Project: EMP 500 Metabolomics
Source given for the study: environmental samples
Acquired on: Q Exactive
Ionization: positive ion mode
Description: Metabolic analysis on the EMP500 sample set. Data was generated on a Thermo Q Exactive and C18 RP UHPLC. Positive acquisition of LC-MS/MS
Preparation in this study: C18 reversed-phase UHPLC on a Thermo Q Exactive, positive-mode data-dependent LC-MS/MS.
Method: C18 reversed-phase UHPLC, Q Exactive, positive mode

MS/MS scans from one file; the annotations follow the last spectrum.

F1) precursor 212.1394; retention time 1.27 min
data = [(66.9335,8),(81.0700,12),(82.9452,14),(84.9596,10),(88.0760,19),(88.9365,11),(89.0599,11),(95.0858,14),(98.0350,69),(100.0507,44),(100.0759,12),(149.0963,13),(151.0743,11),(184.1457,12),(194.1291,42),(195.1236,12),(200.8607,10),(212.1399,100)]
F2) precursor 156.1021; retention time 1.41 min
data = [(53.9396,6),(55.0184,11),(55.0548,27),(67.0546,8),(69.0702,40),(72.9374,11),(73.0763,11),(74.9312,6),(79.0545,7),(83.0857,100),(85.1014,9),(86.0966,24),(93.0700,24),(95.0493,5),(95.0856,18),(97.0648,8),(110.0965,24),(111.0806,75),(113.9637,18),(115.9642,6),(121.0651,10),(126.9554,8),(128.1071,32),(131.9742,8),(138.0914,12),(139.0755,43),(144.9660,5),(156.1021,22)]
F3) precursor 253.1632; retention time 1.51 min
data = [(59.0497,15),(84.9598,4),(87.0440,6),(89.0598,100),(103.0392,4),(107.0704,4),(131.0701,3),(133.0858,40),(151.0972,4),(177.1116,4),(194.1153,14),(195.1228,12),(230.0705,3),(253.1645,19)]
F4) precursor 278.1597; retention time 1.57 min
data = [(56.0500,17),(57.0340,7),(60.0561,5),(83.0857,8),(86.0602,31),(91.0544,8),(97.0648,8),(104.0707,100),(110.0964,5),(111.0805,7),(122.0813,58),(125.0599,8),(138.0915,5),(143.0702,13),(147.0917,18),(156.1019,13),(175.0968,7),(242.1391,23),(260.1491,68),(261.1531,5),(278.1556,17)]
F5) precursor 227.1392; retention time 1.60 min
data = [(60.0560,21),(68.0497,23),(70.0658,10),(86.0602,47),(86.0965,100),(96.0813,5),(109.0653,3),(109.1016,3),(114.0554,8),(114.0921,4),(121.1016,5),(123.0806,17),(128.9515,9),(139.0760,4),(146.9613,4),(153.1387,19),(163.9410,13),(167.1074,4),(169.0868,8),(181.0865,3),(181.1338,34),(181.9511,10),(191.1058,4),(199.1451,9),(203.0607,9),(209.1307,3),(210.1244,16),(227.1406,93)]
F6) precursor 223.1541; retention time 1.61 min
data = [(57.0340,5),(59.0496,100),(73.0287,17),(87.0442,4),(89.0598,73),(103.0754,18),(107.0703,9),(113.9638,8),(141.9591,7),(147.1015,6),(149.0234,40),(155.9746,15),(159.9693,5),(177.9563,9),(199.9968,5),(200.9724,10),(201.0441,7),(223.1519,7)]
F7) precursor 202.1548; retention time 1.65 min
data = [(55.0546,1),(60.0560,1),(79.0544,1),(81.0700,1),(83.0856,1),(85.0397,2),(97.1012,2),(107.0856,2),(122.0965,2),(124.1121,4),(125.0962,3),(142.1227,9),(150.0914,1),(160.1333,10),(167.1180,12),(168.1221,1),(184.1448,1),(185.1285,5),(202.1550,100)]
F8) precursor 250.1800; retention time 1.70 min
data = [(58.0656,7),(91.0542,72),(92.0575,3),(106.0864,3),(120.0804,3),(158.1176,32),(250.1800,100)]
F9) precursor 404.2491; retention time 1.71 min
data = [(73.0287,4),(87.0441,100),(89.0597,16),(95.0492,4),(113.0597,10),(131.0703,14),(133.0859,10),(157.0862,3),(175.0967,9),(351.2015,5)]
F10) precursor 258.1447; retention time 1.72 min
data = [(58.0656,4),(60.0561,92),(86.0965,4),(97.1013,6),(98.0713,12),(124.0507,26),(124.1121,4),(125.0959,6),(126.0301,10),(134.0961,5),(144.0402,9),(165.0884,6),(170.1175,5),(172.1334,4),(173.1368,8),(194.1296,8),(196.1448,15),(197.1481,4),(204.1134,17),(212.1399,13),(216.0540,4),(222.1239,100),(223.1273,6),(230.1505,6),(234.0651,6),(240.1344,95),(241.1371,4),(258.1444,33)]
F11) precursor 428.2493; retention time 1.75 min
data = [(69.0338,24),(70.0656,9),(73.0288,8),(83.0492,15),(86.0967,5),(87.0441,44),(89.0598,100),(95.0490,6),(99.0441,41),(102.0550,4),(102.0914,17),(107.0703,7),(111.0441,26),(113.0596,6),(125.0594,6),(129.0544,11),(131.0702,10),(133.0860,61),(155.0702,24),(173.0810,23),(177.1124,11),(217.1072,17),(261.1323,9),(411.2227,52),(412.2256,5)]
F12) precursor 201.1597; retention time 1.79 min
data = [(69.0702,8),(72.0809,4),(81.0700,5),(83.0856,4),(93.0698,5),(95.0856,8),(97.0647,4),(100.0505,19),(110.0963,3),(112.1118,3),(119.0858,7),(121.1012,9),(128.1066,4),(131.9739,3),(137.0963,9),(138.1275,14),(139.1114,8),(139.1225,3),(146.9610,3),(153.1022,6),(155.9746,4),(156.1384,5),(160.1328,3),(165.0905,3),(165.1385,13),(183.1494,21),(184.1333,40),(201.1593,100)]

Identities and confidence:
F1 (212.1394): C10H18N3O2+; most likely C10H17N3O2 as [M+H]+. No structure assigned. Confidence 0.80.
Assigned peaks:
- 81.0700 = C6H9+
- 88.0760 = C4H10NO+
- 95.0858 = C7H11+
- 98.0350 = C3H4N3O+
- 100.0507 = C3H6N3O+
- 100.0759 = C5H10NO+
- 151.0743 = C7H9N3O+•
- 194.1291 = C10H16N3O+ (H2O lost)
- 212.1399 = precursor
F2 (156.1021): Ion formula C8H14NO2+; adduct and structure open.
Assigned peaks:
- 55.0184 = C3H3O+
- 55.0548 = C4H7+
- 67.0546 = C5H7+ (C3H7NO2 lost)
- 69.0702 = C5H9+ (C3H5NO2 lost)
- 79.0545 = C6H7+ (C2H7NO2 lost)
- 83.0857 = C6H11+ (C2H3NO2 lost)
- 85.1014 = C6H13+ (C2HNO2 lost)
- 86.0966 = C5H12N+ (C3H2O2 lost)
- 93.0700 = C7H9+ (CH5NO2 lost)
- 95.0493 = C6H7O+ (C2H7NO lost)
- 95.0856 = C7H11+ (CH3NO2 lost)
- 97.0648 = C6H9O+ (C2H5NO lost)
- 110.0965 = C7H12N+ (CH2O2 lost)
- 111.0806 = C7H11O+ (CH3NO lost)
- 121.0651 = C8H9O+ (H2O + NH3 lost)
- 128.1071 = C7H14NO+ (CO lost)
- 138.0914 = C8H12NO+ (H2O lost)
- 139.0755 = C8H11O2+ (NH3 lost)
- 156.1021 = precursor
F3 (253.1632): C11H25O6+; most likely C11H24O6 as [M+H]+. No structure assigned.
Chance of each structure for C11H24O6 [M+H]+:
- CC(CO)OCCOCCOCCOCCO (in silico): 0.11
- none of these: 0.89
Assigned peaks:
- 59.0497 = C3H7O+
- 87.0440 = C4H7O2+
- 89.0598 = C4H9O2+
- 107.0704 = C4H11O3+
- 133.0858 = C6H13O3+
- 151.0972 = C6H15O4+
- 195.1228 = C8H19O5+ (C3H6O lost)
- 253.1645 = precursor
F4 (278.1597): C12H24NO6+; most likely C12H23NO6 as [M+H]+. No structure assigned. Likely class: Fatty Acyls. Confidence 0.96.
Chance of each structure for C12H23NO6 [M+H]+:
- O=C(O)CCCCCCC(=O)NC(CO)(CO)CO (in silico): 0.21
- none of these: 0.79
Assigned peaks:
- 56.0500 = C3H6N+
- 57.0340 = C3H5O+
- 83.0857 = C6H11+
- 86.0602 = C4H8NO+
- 91.0544 = C7H7+
- 97.0648 = C6H9O+
- 104.0707 = C4H10NO2+
- 110.0964 = C7H12N+
- 111.0805 = C7H11O+
- 122.0813 = C4H12NO3+
- 125.0599 = C7H9O2+
- 138.0915 = C8H12NO+
- 143.0702 = C7H11O3+
- 156.1019 = C8H14NO2+
- 175.0968 = C8H15O4+
- 242.1391 = C12H20NO4+ (2 H2O lost)
- 260.1491 = C12H22NO5+ (H2O lost)
F5 (227.1392): C11H19N2O3+; most likely C11H18N2O3 as [M+H]+. No structure assigned.
Chance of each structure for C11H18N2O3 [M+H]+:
- CC(C)CC1NC(=O)C2C(O)CCN2C1=O: 0.17
- CC(C)CC1N=C(O)C2CCC(O)N2C1=O: 0.08
- cyclo(2-Hydroxy-Pro-Leu), CC(C)CC1NC(=O)C2(O)CCCN2C1=O: 0.07
- none of these: 0.68
Assigned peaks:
- 68.0497 = C4H6N+
- 70.0658 = C4H8N+
- 86.0602 = C4H8NO+
- 86.0965 = C5H12N+
- 96.0813 = C6H10N+
- 114.0554 = C5H8NO2+
- 121.1016 = C9H13+
- 123.0806 = C8H11O+
- 153.1387 = C9H17N2+ (C2H2O3 lost)
- 169.0868 = C9H13O3+ (C2H6N2 lost)
- 181.1338 = C10H17N2O+ (CH2O2 lost)
- 199.1451 = C10H19N2O2+ (CO lost)
- 227.1406 = precursor
F6 (223.1541): C10H23O5+; most likely C10H22O5 as [M+H]+. No structure assigned.
Assigned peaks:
- 57.0340 = C3H5O+
- 59.0496 = C3H7O+
- 73.0287 = C3H5O2+
- 87.0442 = C4H7O2+
- 89.0598 = C4H9O2+
- 103.0754 = C5H11O2+
- 107.0703 = C4H11O3+
- 147.1015 = C7H15O3+ (C3H8O2 lost)
- 223.1519 = precursor
F7 (202.1548): C9H20N3O2+; most likely C9H19N3O2 as [M+H]+. No structure assigned. Confidence 0.97.
Chance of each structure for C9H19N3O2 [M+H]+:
- 8-(diaminomethylideneamino)octanoic acid, NC(N)=NCCCCCCCC(=O)O: 0.29
- none of these: 0.71
Assigned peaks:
- 55.0546 = C4H7+
- 79.0544 = C6H7+
- 81.0700 = C6H9+
- 83.0856 = C6H11+
- 85.0397 = C3H5N2O+
- 97.1012 = C7H13+
- 107.0856 = C8H11+ (CH9N3O2 lost)
- 122.0965 = C8H12N+ (CH8N2O2 lost)
- 124.1121 = C8H14N+ (CH6N2O2 lost)
- 125.0962 = C8H13O+ (CH7N3O lost)
- 142.1227 = C8H16NO+ (CH4N2O lost)
- 160.1333 = C8H18NO2+ (CH2N2 lost)
- 167.1180 = C9H15N2O+ (H2O + NH3 lost)
- 184.1448 = C9H18N3O+ (H2O lost)
- 185.1285 = C9H17N2O2+ (NH3 lost)
- 202.1550 = precursor
F8 (250.1800): C15H24NO2+; most likely C15H24NO2 as [M]+. No structure assigned.
Chance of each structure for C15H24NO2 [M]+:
- C[N+](C)(CCCCCC(=O)O)Cc1ccccc1 (in silico): 0.23
- none of these: 0.77
Assigned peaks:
- 58.0656 = C3H8N+
- 91.0542 = C7H7+
- 106.0864 = C4H12NO2+
- 158.1176 = C8H16NO2+ (C7H8 lost)
- 250.1800 = precursor
F9 (404.2491): Ion formula C16H38NO10+; adduct and structure open. This ion alone may not settle the call. Confidence 0.95.
Assigned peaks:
- 87.0441 = C4H7O2+
- 89.0597 = C4H9O2+
- 113.0597 = C6H9O2+
- 131.0703 = C6H11O3+
- 133.0859 = C6H13O3+
- 175.0967 = C8H15O4+
- 351.2015 = C16H31O8+ (2 H2O + NH3 lost)
F10 (258.1447): C11H20N3O4+; most likely C11H19N3O4 as [M+H]+. No structure assigned. Confidence 0.97.
Chance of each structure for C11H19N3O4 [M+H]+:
- CC1CC(C)C2(N=C(N)NC(=O)C2O)C(O)C1O: 0.07
- CC1(O)CC2C(O)NC(=N)NC2(C)C(=O)CC1O (in silico): 0.05
- none of these: 0.88
Assigned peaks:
- 58.0656 = C3H8N+
- 86.0965 = C5H12N+
- 97.1013 = C7H13+
- 98.0713 = C4H8N3+
- 124.0507 = C5H6N3O+
- 124.1121 = C8H14N+
- 125.0959 = C8H13O+
- 126.0301 = C4H4N3O2+
- 134.0961 = C9H12N+
- 144.0402 = C4H6N3O3+
- 170.1175 = C9H16NO2+ (C2H4N2O2 lost)
- 172.1334 = C9H18NO2+ (C2H2N2O2 lost)
- 194.1296 = C10H16N3O+ (CH2O2 + H2O lost)
- 196.1448 = C10H18N3O+ (CH2O3 lost)
- 204.1134 = C11H14N3O+ (3 H2O lost)
- 212.1399 = C10H18N3O2+ (CH2O2 lost)
- 222.1239 = C11H16N3O2+ (2 H2O lost)
- 230.1505 = C10H20N3O3+ (CO lost)
- 240.1344 = C11H18N3O3+ (H2O lost)
- 258.1444 = precursor
F11 (428.2493): C18H38NO10+; most likely C18H34O10 as [M+NH4]+. No structure assigned. Confidence 0.97.
Assigned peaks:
- 69.0338 = C4H5O+
- 73.0288 = C3H5O2+
- 83.0492 = C5H7O+
- 87.0441 = C4H7O2+
- 89.0598 = C4H9O2+
- 95.0490 = C6H7O+
- 99.0441 = C5H7O2+
- 107.0703 = C4H11O3+
- 111.0441 = C6H7O2+
- 113.0596 = C6H9O2+
- 125.0594 = C7H9O2+
- 129.0544 = C6H9O3+
- 131.0702 = C6H11O3+
- 133.0860 = C6H13O3+
- 155.0702 = C8H11O3+
- 173.0810 = C8H13O4+
- 177.1124 = C8H17O4+
- 217.1072 = C10H17O5+
- 411.2227 = C18H35O10+ (NH3 lost)
F12 (201.1597): Ion formula C10H21N2O2+; adduct and structure open.
Assigned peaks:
- 69.0702 = C5H9+
- 72.0809 = C4H10N+
- 81.0700 = C6H9+
- 83.0856 = C6H11+
- 93.0698 = C7H9+
- 95.0856 = C7H11+
- 97.0647 = C6H9O+
- 110.0963 = C7H12N+ (C3H9NO2 lost)
- 112.1118 = C7H14N+ (C3H7NO2 lost)
- 119.0858 = C9H11+ (CH10N2O2 lost)
- 121.1012 = C9H13+ (CH8N2O2 lost)
- 128.1066 = C7H14NO+ (C3H7NO lost)
- 137.0963 = C9H13O+ (CH8N2O lost)
- 138.1275 = C9H16N+ (CH5NO2 lost)
- 139.1114 = C9H15O+ (CH6N2O lost)
- 139.1225 = C8H15N2+ (C2H6O2 lost)
- 153.1022 = C8H13N2O+ (C2H8O lost)
- 156.1384 = C9H18NO+ (CH3NO lost)
- 160.1328 = C8H18NO2+ (C2H3N lost)
- 165.1385 = C10H17N2+ (2 H2O lost)
- 183.1494 = C10H19N2O+ (H2O lost)
- 184.1333 = C10H18NO2+ (NH3 lost)
- 201.1593 = precursor
